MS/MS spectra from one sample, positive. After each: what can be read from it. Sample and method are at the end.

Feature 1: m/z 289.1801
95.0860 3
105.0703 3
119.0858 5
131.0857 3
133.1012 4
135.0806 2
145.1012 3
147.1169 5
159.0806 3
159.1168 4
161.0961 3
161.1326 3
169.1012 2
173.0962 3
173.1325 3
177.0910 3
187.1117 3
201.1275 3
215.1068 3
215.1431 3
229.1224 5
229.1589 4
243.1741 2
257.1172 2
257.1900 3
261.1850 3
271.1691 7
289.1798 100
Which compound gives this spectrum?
The ion is C18H25O3+. Estimated probability 0.99. Observed at 699 s.
Peak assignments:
289.1798 C18H25O3+ (precursor)
271.1691 C18H23O2+ (loss of H2O)
261.1850 C17H25O2+ (loss of CO)
243.1741 C17H23O+ (loss of CH2O2)
229.1589 C16H21O+ (loss of C2H4O2)
229.1224 C15H17O2+ (loss of C3H8O)
215.1431 C15H19O+ (loss of C3H6O2)
215.1068 C14H15O2+ (loss of C4H10O)
201.1275 C14H17O+ (loss of C4H8O2)
187.1117 C13H15O+
177.0910 C11H13O2+
173.1325 C13H17+
173.0962 C12H13O+
169.1012 C13H13+
161.1326 C12H17+
161.0961 C11H13O+
159.1168 C12H15+
159.0806 C11H11O+
147.1169 C11H15+
145.1012 C11H13+
135.0806 C9H11O+
133.1012 C10H13+
131.0857 C10H11+
119.0858 C9H11+
105.0703 C8H9+
95.0860 C7H11+

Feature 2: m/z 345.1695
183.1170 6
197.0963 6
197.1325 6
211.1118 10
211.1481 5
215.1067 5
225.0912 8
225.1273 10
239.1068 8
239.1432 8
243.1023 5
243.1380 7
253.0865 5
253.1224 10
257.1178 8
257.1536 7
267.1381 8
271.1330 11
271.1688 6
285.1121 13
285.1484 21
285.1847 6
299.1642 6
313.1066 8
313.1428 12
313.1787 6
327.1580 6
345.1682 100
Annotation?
No confident match or formula. Observed at 650 s.

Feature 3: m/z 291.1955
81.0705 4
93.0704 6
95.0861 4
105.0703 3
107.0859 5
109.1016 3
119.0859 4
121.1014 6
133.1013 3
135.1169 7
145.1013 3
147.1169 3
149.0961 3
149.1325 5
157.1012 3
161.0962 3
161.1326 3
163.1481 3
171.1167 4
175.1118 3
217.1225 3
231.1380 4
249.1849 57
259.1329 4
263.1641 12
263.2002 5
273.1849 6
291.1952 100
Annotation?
The ion is C18H27O3+. Estimated probability 0.99. Observed at 705 s.
Peak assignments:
291.1952 C18H27O3+ (precursor)
273.1849 C18H25O2+ (loss of H2O)
263.2002 C17H27O2+ (loss of CO)
263.1641 C16H23O3+ (loss of C2H4)
249.1849 C16H25O2+ (loss of C2H2O)
231.1380 C15H19O2+ (loss of C3H8O)
217.1225 C14H17O2+ (loss of C4H10O)
175.1118 C12H15O+
171.1167 C13H15+
163.1481 C12H19+
161.1326 C12H17+
161.0962 C11H13O+
157.1012 C12H13+
149.1325 C11H17+
149.0961 C10H13O+
147.1169 C11H15+
145.1013 C11H13+
135.1169 C10H15+
133.1013 C10H13+
121.1014 C9H13+
119.0859 C9H11+
109.1016 C8H13+
107.0859 C8H11+
105.0703 C8H9+
95.0861 C7H11+
93.0704 C7H9+
81.0705 C6H9+

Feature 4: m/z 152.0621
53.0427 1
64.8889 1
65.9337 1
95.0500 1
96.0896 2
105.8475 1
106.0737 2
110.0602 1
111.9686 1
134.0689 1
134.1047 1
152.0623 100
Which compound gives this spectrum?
No annotation. Observed at 659 s.

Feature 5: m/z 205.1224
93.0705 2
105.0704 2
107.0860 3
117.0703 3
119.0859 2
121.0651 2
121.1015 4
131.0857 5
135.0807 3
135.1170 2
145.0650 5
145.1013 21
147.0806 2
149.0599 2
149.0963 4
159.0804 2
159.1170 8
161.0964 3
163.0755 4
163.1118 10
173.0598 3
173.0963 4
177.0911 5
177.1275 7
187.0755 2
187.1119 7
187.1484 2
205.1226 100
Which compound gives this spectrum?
The ion is C13H17O2+. Estimated probability 1.00. Observed at 678 s.
Peak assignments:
205.1226 C13H17O2+ (precursor)
187.1119 C13H15O+ (loss of H2O)
177.1275 C12H17O+ (loss of CO)
177.0911 C11H13O2+ (loss of C2H4)
173.0963 C12H13O+ (loss of CH4O)
163.1118 C11H15O+ (loss of C2H2O)
163.0755 C10H11O2+ (loss of C3H6)
161.0964 C11H13O+ (loss of C2H4O)
159.1170 C12H15+ (loss of CH2O2)
159.0804 C11H11O+ (loss of C2H6O)
149.0963 C10H13O+ (loss of C3H4O)
149.0599 C9H9O2+ (loss of C4H8)
147.0806 C10H11O+ (loss of C3H6O)
145.1013 C11H13+ (loss of C2H4O2)
145.0650 C10H9O+ (loss of C3H8O)
135.1170 C10H15+ (loss of C3H2O2)
135.0807 C9H11O+ (loss of C4H6O)
131.0857 C10H11+ (loss of C3H6O2)
121.1015 C9H13+ (loss of C4H4O2)
121.0651 C8H9O+ (loss of C5H8O)
119.0859 C9H11+ (loss of C4H6O2)
117.0703 C9H9+ (loss of C4H8O2)
107.0860 C8H11+ (loss of C5H6O2)
105.0704 C8H9+
93.0705 C7H9+

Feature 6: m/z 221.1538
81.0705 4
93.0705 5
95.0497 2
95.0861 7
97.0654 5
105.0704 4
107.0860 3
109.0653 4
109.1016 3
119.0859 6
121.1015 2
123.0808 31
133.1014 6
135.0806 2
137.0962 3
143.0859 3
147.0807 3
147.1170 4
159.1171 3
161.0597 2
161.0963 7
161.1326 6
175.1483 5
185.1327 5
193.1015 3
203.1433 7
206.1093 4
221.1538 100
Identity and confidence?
The ion is C14H21O2+. Estimated probability 1.00. Observed at 675 s.
Peak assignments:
221.1538 C14H21O2+ (precursor)
203.1433 C14H19O+ (loss of H2O)
185.1327 C14H17+ (loss of 2 H2O)
175.1483 C13H19+ (loss of CH2O2)
161.1326 C12H17+ (loss of C2H4O2)
161.0963 C11H13O+ (loss of C3H8O)
159.1171 C12H15+ (loss of C2H6O2)
147.1170 C11H15+ (loss of C3H6O2)
147.0807 C10H11O+ (loss of C4H10O)
143.0859 C11H11+ (loss of C3H10O2)
137.0962 C9H13O+ (loss of C5H8O)
135.0806 C9H11O+ (loss of C5H10O)
133.1014 C10H13+ (loss of C4H8O2)
123.0808 C8H11O+ (loss of C6H10O)
121.1015 C9H13+
119.0859 C9H11+
109.1016 C8H13+
109.0653 C7H9O+
107.0860 C8H11+
105.0704 C8H9+
97.0654 C6H9O+
95.0861 C7H11+
95.0497 C6H7O+
93.0705 C7H9+
81.0705 C6H9+

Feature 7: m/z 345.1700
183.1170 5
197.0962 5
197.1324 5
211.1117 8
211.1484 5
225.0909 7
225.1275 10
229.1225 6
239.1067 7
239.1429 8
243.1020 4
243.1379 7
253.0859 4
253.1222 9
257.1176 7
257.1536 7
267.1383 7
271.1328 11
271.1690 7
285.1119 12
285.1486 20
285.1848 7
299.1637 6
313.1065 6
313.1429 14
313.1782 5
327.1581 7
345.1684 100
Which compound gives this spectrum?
The ion is C20H25O5+. Estimated probability 0.99. Observed at 657 s.
Peak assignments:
345.1684 C20H25O5+ (precursor)
313.1429 C19H21O4+ (loss of CH4O)
299.1637 C19H23O3+ (loss of CH2O2)
285.1486 C18H21O3+ (loss of C2H4O2)
285.1119 C17H17O4+ (loss of C3H8O)
271.1690 C18H23O2+ (loss of C2H2O3)
271.1328 C17H19O3+ (loss of C3H6O2)
267.1383 C18H19O2+ (loss of C2H6O3)
257.1536 C17H21O2+ (loss of C3H4O3)
257.1176 C16H17O3+ (loss of C4H8O2)
253.1222 C17H17O2+ (loss of C3H8O3)
243.1379 C16H19O2+
243.1020 C15H15O3+
239.1429 C17H19O+
239.1067 C16H15O2+
229.1225 C15H17O2+
225.1275 C16H17O+
225.0909 C15H13O2+
211.1484 C16H19+
211.1117 C15H15O+
197.1324 C15H17+
197.0962 C14H13O+
183.1170 C14H15+

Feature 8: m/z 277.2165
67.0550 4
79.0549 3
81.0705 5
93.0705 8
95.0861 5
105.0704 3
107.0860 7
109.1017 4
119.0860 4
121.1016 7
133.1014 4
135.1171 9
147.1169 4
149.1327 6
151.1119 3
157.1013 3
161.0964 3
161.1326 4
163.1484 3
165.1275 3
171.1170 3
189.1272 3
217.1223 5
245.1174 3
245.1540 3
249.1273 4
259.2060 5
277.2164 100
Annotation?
The ion is C18H29O2+. Estimated probability 1.00. Observed at 690 s.
Peak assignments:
277.2164 C18H29O2+ (precursor)
259.2060 C18H27O+ (loss of H2O)
189.1272 C13H17O+ (loss of C5H12O)
165.1275 C11H17O+
163.1484 C12H19+
161.1326 C12H17+
161.0964 C11H13O+
151.1119 C10H15O+
149.1327 C11H17+
147.1169 C11H15+
135.1171 C10H15+
133.1014 C10H13+
121.1016 C9H13+
119.0860 C9H11+
109.1017 C8H13+
107.0860 C8H11+
105.0704 C8H9+
95.0861 C7H11+
93.0705 C7H9+
81.0705 C6H9+
79.0549 C6H7+
67.0550 C5H7+

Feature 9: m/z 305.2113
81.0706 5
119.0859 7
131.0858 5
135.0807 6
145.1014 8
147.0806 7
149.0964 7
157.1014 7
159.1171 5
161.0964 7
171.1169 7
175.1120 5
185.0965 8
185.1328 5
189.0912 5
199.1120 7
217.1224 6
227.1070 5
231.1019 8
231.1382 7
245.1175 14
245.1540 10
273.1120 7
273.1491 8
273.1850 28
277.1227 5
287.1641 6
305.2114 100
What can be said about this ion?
The ion is C19H29O3+. Estimated probability 0.99. Observed at 660 s.
Peak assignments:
305.2114 C19H29O3+ (precursor)
273.1850 C18H25O2+ (loss of CH4O)
245.1540 C16H21O2+ (loss of C3H8O)
231.1382 C15H19O2+ (loss of C4H10O)
217.1224 C14H17O2+ (loss of C5H12O)
189.0912 C12H13O2+
185.1328 C14H17+
175.1120 C12H15O+
171.1169 C13H15+
161.0964 C11H13O+
159.1171 C12H15+
157.1014 C12H13+
149.0964 C10H13O+
147.0806 C10H11O+
145.1014 C11H13+
135.0807 C9H11O+
131.0858 C10H11+
119.0859 C9H11+
81.0706 C6H9+

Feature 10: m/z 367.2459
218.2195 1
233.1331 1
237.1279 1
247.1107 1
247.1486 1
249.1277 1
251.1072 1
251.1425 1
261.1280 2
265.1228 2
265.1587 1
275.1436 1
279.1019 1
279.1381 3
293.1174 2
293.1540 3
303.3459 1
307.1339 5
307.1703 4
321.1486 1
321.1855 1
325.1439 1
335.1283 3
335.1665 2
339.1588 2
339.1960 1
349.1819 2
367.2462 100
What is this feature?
Unassigned. Observed at 662 s.

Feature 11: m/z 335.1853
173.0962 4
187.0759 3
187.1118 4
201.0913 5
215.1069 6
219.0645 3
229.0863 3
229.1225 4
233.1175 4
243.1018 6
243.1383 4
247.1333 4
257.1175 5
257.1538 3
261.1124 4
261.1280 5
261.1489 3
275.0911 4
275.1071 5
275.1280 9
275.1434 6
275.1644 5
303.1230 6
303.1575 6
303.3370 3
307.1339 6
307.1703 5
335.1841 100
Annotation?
The ion is C19H27O5+. This ion alone may not settle the call. Estimated probability 0.92. Observed at 639 s.
Peak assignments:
335.1841 C19H27O5+ (precursor)
275.1644 C17H23O3+ (loss of C2H4O2)
275.1280 C16H19O4+ (loss of C3H8O)
261.1489 C16H21O3+ (loss of C3H6O2)
261.1124 C15H17O4+ (loss of C4H10O)
257.1538 C17H21O2+ (loss of C2H6O3)
257.1175 C16H17O3+ (loss of C3H10O2)
247.1333 C15H19O3+ (loss of C4H8O2)
243.1383 C16H19O2+ (loss of C3H8O3)
233.1175 C14H17O3+
229.1225 C15H17O2+
215.1069 C14H15O2+
201.0913 C13H13O2+
187.1118 C13H15O+
187.0759 C12H11O2+
173.0962 C12H13O+

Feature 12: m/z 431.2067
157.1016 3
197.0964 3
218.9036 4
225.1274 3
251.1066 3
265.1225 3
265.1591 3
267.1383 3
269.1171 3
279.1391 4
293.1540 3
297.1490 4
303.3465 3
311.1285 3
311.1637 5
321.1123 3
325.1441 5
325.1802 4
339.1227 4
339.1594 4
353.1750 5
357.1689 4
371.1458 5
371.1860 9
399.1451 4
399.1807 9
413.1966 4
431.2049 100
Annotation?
The ion is C24H31O7+. Estimated probability 0.90. Observed at 661 s.
Peak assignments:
431.2049 C24H31O7+ (precursor)
413.1966 C24H29O6+ (loss of H2O)
399.1807 C23H27O6+ (loss of CH4O)
371.1860 C22H27O5+ (loss of C2H4O2)
357.1689 C21H25O5+ (loss of C3H6O2)
353.1750 C22H25O4+ (loss of C2H6O3)
339.1594 C21H23O4+ (loss of C3H8O3)
325.1802 C21H25O3+
325.1441 C20H21O4+
311.1637 C20H23O3+
311.1285 C19H19O4+
297.1490 C19H21O3+
293.1540 C20H21O2+
279.1391 C19H19O2+
269.1171 C17H17O3+
267.1383 C18H19O2+
265.1591 C19H21O+
265.1225 C18H17O2+
251.1066 C17H15O2+
225.1274 C16H17O+
197.0964 C14H13O+
157.1016 C12H13+
Candidates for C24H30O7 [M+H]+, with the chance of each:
COC(=O)C1CC23OC2C(=O)CCC3(C)C23OC2CC2(C)C(CCC24CCC(=O)O4)C13: 0.15
COC(=O)C1CC2=CC(=O)CCC2(C)C23OC2CC2(C)C(CCC24CC(O)C(=O)O4)C13: 0.06
COC(=O)C1C(O)C2=CC(=O)CCC2(C)C23OC2CC2(C)C(CCC24CCC(=O)O4)C13: 0.04
COC(=O)C1CC2=COC(=O)CCC2(C)C23OC2CC2(C)C(CCC24CCC(=O)O4)C13: 0.03
COC(=O)C1CC2CC(=O)C(=O)CC2(C)C23OC2CC2(C)C(CCC24CCC(=O)O4)C13: 0.03
something else: 0.69

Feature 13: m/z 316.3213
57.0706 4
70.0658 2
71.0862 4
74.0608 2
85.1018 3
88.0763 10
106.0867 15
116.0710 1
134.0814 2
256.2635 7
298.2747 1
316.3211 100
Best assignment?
The ion is C19H42NO2+. Estimated probability 1.00. Observed at 675 s.
Peak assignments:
316.3211 C19H42NO2+ (precursor)
256.2635 C16H34NO+ (loss of C3H8O)
85.1018 C6H13+
71.0862 C5H11+
57.0706 C4H9+

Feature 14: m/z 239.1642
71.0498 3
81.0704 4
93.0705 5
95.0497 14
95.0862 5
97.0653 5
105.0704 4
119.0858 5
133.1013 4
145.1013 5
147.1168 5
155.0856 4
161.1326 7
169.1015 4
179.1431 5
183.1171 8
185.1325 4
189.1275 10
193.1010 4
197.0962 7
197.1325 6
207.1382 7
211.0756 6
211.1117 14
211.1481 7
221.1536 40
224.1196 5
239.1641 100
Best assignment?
The ion is C14H23O3+. Estimated probability 1.00. Observed at 652 s.
Peak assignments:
239.1641 C14H23O3+ (precursor)
221.1536 C14H21O2+ (loss of H2O)
207.1382 C13H19O2+ (loss of CH4O)
189.1275 C13H17O+ (loss of CH6O2)
185.1325 C14H17+ (loss of 3 H2O)
179.1431 C12H19O+ (loss of C2H4O2)
169.1015 C13H13+ (loss of CH10O3)
161.1326 C12H17+ (loss of C2H6O3)
155.0856 C12H11+ (loss of C2H12O3)
147.1168 C11H15+ (loss of C3H8O3)
145.1013 C11H13+ (loss of C3H10O3)
133.1013 C10H13+
119.0858 C9H11+
105.0704 C8H9+
97.0653 C6H9O+
95.0862 C7H11+
95.0497 C6H7O+
93.0705 C7H9+
81.0704 C6H9+
71.0498 C4H7O+

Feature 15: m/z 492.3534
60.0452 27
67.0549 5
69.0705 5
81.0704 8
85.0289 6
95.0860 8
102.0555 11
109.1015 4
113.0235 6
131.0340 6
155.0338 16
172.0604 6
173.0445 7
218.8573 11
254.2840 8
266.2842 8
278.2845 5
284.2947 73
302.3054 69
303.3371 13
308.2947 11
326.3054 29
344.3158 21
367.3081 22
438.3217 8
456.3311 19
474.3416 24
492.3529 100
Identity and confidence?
Ion C25H50NO8+, likely [M+H]+ of C25H49NO8; structure open. Estimated probability 0.84. Observed at 686 s.
Peak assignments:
492.3529 C25H50NO8+ (precursor)
474.3416 C25H48NO7+ (loss of H2O)
456.3311 C25H46NO6+ (loss of 2 H2O)
438.3217 C25H44NO5+ (loss of 3 H2O)
344.3158 C20H42NO3+
326.3054 C20H40NO2+
308.2947 C20H38NO+
302.3054 C18H40NO2+
284.2947 C18H38NO+
278.2845 C19H36N+
266.2842 C18H36N+
254.2840 C17H36N+
173.0445 C7H9O5+
172.0604 C7H10NO4+
155.0338 C7H7O4+
131.0340 C5H7O4+
113.0235 C5H5O3+
109.1015 C8H13+
102.0555 C4H8NO2+
95.0860 C7H11+
85.0289 C4H5O2+
81.0704 C6H9+
69.0705 C5H9+
67.0549 C5H7+
60.0452 C2H6NO+

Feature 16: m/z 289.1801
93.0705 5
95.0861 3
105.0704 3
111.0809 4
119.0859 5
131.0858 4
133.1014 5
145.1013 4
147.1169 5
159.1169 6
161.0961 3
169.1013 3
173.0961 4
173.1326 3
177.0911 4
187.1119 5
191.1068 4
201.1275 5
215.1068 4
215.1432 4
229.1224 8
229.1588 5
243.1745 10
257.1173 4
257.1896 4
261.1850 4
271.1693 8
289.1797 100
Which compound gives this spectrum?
The ion is C18H25O3+. Estimated probability 0.99. Observed at 693 s.
Peak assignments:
289.1797 C18H25O3+ (precursor)
271.1693 C18H23O2+ (loss of H2O)
261.1850 C17H25O2+ (loss of CO)
243.1745 C17H23O+ (loss of CH2O2)
229.1588 C16H21O+ (loss of C2H4O2)
229.1224 C15H17O2+ (loss of C3H8O)
215.1432 C15H19O+ (loss of C3H6O2)
215.1068 C14H15O2+ (loss of C4H10O)
201.1275 C14H17O+ (loss of C4H8O2)
191.1068 C12H15O2+ (loss of C6H10O)
187.1119 C13H15O+
177.0911 C11H13O2+
173.1326 C13H17+
173.0961 C12H13O+
169.1013 C13H13+
161.0961 C11H13O+
159.1169 C12H15+
147.1169 C11H15+
145.1013 C11H13+
133.1014 C10H13+
131.0858 C10H11+
119.0859 C9H11+
111.0809 C7H11O+
105.0704 C8H9+
95.0861 C7H11+
93.0705 C7H9+

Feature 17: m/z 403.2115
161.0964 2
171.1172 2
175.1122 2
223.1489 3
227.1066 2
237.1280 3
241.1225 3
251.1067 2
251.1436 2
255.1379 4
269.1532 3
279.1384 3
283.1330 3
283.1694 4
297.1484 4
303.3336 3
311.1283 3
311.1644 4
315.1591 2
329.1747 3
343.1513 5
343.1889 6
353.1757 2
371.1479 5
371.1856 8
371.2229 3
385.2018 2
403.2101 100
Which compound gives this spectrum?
The ion is C23H31O6+. Estimated probability 0.98. Observed at 689 s.
Peak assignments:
403.2101 C23H31O6+ (precursor)
385.2018 C23H29O5+ (loss of H2O)
371.1856 C22H27O5+ (loss of CH4O)
353.1757 C22H25O4+ (loss of CH6O2)
329.1747 C20H25O4+ (loss of C3H6O2)
315.1591 C19H23O4+ (loss of C4H8O2)
311.1644 C20H23O3+ (loss of C3H8O3)
297.1484 C19H21O3+
283.1694 C19H23O2+
283.1330 C18H19O3+
269.1532 C18H21O2+
255.1379 C17H19O2+
251.1436 C18H19O+
241.1225 C16H17O2+
237.1280 C17H17O+
227.1066 C15H15O2+
223.1489 C17H19+
175.1122 C12H15O+
171.1172 C13H15+
161.0964 C11H13O+

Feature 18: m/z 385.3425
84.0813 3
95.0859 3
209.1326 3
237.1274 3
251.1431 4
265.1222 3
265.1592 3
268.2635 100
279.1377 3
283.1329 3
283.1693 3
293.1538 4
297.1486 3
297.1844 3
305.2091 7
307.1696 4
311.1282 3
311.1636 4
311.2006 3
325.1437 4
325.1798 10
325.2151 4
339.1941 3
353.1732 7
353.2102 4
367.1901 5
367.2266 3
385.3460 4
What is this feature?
No annotation. Observed at 702 s.

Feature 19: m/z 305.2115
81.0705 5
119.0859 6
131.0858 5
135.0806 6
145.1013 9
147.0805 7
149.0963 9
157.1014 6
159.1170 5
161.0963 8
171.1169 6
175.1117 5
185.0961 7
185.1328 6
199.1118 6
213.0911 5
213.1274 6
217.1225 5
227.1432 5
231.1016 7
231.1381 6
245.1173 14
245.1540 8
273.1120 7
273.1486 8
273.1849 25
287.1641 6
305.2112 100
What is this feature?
The ion is C19H29O3+. Estimated probability 0.91. Observed at 665 s.
Peak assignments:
305.2112 C19H29O3+ (precursor)
273.1849 C18H25O2+ (loss of CH4O)
245.1540 C16H21O2+ (loss of C3H8O)
231.1381 C15H19O2+ (loss of C4H10O)
227.1432 C16H19O+ (loss of C3H10O2)
217.1225 C14H17O2+ (loss of C5H12O)
185.1328 C14H17+
175.1117 C12H15O+
171.1169 C13H15+
161.0963 C11H13O+
159.1170 C12H15+
157.1014 C12H13+
149.0963 C10H13O+
147.0805 C10H11O+
145.1013 C11H13+
135.0806 C9H11O+
131.0858 C10H11+
119.0859 C9H11+
81.0705 C6H9+

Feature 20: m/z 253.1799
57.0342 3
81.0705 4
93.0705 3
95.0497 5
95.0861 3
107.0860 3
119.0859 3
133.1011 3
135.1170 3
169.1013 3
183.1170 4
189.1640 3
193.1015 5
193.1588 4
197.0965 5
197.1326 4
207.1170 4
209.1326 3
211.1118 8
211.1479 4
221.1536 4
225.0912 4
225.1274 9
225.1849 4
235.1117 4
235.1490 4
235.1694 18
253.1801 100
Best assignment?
The ion is C15H25O3+. Estimated probability 0.99. Observed at 681 s.
Peak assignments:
253.1801 C15H25O3+ (precursor)
235.1694 C15H23O2+ (loss of H2O)
225.1849 C14H25O2+ (loss of CO)
221.1536 C14H21O2+ (loss of CH4O)
193.1588 C13H21O+ (loss of C2H4O2)
189.1640 C14H21+ (loss of CH2O2 + H2O)
183.1170 C14H15+ (loss of CH10O3)
169.1013 C13H13+ (loss of C2H12O3)
135.1170 C10H15+
133.1011 C10H13+
119.0859 C9H11+
107.0860 C8H11+
95.0861 C7H11+
95.0497 C6H7O+
93.0705 C7H9+
81.0705 C6H9+
57.0342 C3H5O+

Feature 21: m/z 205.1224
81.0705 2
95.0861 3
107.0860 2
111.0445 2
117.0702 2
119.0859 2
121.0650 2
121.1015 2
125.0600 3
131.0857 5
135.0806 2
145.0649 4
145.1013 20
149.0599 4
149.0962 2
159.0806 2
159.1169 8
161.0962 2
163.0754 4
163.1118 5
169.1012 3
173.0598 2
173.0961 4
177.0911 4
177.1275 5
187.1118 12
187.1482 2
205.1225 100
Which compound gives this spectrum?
The ion is C13H17O2+. Estimated probability 1.00. Observed at 671 s.
Peak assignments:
205.1225 C13H17O2+ (precursor)
187.1118 C13H15O+ (loss of H2O)
177.1275 C12H17O+ (loss of CO)
177.0911 C11H13O2+ (loss of C2H4)
173.0961 C12H13O+ (loss of CH4O)
169.1012 C13H13+ (loss of 2 H2O)
163.1118 C11H15O+ (loss of C2H2O)
163.0754 C10H11O2+ (loss of C3H6)
161.0962 C11H13O+ (loss of C2H4O)
159.1169 C12H15+ (loss of CH2O2)
159.0806 C11H11O+ (loss of C2H6O)
149.0962 C10H13O+ (loss of C3H4O)
149.0599 C9H9O2+ (loss of C4H8)
145.1013 C11H13+ (loss of C2H4O2)
145.0649 C10H9O+ (loss of C3H8O)
135.0806 C9H11O+ (loss of C4H6O)
131.0857 C10H11+ (loss of C3H6O2)
125.0600 C7H9O2+ (loss of C6H8)
121.1015 C9H13+ (loss of C4H4O2)
121.0650 C8H9O+ (loss of C5H8O)
119.0859 C9H11+ (loss of C4H6O2)
117.0702 C9H9+ (loss of C4H8O2)
111.0445 C6H7O2+ (loss of C7H10)
107.0860 C8H11+ (loss of C5H6O2)
95.0861 C7H11+
81.0705 C6H9+

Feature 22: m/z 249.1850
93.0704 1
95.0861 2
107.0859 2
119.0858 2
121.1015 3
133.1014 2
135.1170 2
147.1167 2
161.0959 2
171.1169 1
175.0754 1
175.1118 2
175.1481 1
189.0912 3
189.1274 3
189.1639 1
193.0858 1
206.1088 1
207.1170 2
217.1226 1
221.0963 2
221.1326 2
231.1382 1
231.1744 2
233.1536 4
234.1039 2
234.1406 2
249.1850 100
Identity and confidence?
The ion is C16H25O2+. Estimated probability 1.00. Observed at 702 s.
Peak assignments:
249.1850 C16H25O2+ (precursor)
233.1536 C15H21O2+ (loss of CH4)
231.1744 C16H23O+ (loss of H2O)
189.1639 C14H21+ (loss of C2H4O2)
189.1274 C13H17O+ (loss of C3H8O)
175.1481 C13H19+ (loss of C3H6O2)
175.1118 C12H15O+ (loss of C4H10O)
171.1169 C13H15+ (loss of C3H10O2)
161.0959 C11H13O+ (loss of C5H12O)
147.1167 C11H15+
135.1170 C10H15+
133.1014 C10H13+
121.1015 C9H13+
119.0858 C9H11+
107.0859 C8H11+
95.0861 C7H11+
93.0704 C7H9+

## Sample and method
Listed for the study as a whole: Synechococcus, environmental samples
MS platform: Orbitrap QExactive HF
Study design: Interlaboratory comparison of LC-MS/MS analysis of marine dissolved organic matter and algal extracts. Samples include algal extract, a marine DOM mixture, and their mixtures at different ratios, with blanks and QC.
Preparation in this study: Solid-phase extracted DOM and algal extracts, reversed-phase LC, Orbitrap Q Exactive HF, positive mode MS2.
Sample metadata: material: mixture of algal extract and marine DOM
Title: DOM Interlab-LCMS 2021 - lab15
